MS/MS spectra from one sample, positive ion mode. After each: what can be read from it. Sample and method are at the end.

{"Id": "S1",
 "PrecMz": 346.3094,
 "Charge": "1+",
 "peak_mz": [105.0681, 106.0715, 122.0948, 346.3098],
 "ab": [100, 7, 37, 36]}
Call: Ion C23H40NO+, likely [M+H]+ of C23H39NO; structure open. Class: Fatty Acyls. (p = 1.00). Retention 13.2 min.
Peaks:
- 346.3098 C23H40NO+ (precursor)
- 122.0948 C8H12N+
- 105.0681 C8H9+
Candidates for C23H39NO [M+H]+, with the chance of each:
- N-(2-phenylethyl)pentadecanamide, CCCCCCCCCCCCCCC(=O)NCCc1ccccc1 0.05
- none of these 0.95

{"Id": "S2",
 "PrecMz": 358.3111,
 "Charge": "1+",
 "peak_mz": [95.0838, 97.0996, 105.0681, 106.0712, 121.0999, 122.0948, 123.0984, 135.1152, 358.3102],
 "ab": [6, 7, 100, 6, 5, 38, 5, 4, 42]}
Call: Ion C24H40NO+, likely [M+H]+ of C24H39NO; structure open. (p = 0.93). Retention 13.0 min.
Peaks:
- 358.3102 C24H40NO+ (precursor)
- 135.1152 C10H15+
- 122.0948 C8H12N+
- 121.0999 C9H13+
- 105.0681 C8H9+
- 97.0996 C7H13+
- 95.0838 C7H11+

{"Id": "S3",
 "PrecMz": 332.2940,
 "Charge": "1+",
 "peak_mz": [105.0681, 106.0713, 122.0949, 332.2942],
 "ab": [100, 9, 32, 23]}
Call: The ion is C22H38NO+. (p = 1.00). Retention 12.8 min.
Peaks:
- 332.2942 C22H38NO+ (precursor)
- 122.0949 C8H12N+
- 105.0681 C8H9+

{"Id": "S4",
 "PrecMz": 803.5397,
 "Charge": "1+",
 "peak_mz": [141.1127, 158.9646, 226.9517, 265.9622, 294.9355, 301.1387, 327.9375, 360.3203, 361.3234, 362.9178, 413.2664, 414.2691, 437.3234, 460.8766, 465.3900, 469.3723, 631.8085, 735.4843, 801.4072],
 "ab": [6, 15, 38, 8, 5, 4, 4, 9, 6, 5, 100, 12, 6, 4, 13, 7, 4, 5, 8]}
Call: The ion is C48H76NaO8+. (p = 0.96). Retention 14.3 min.
Peaks:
- 465.3900 C29H53O4+
- 437.3234 C26H45O5+
- 413.2664 C26H37O4+
- 301.1387 C16H22NaO4+

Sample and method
Species: Xenorhabdus
MS platform: impact
Preparation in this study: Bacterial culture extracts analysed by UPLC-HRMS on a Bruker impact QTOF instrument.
Title: Xenorhabdus Photorhabdus GoetheUni
Tags: Xenorhabdus, Photorhabus
Repository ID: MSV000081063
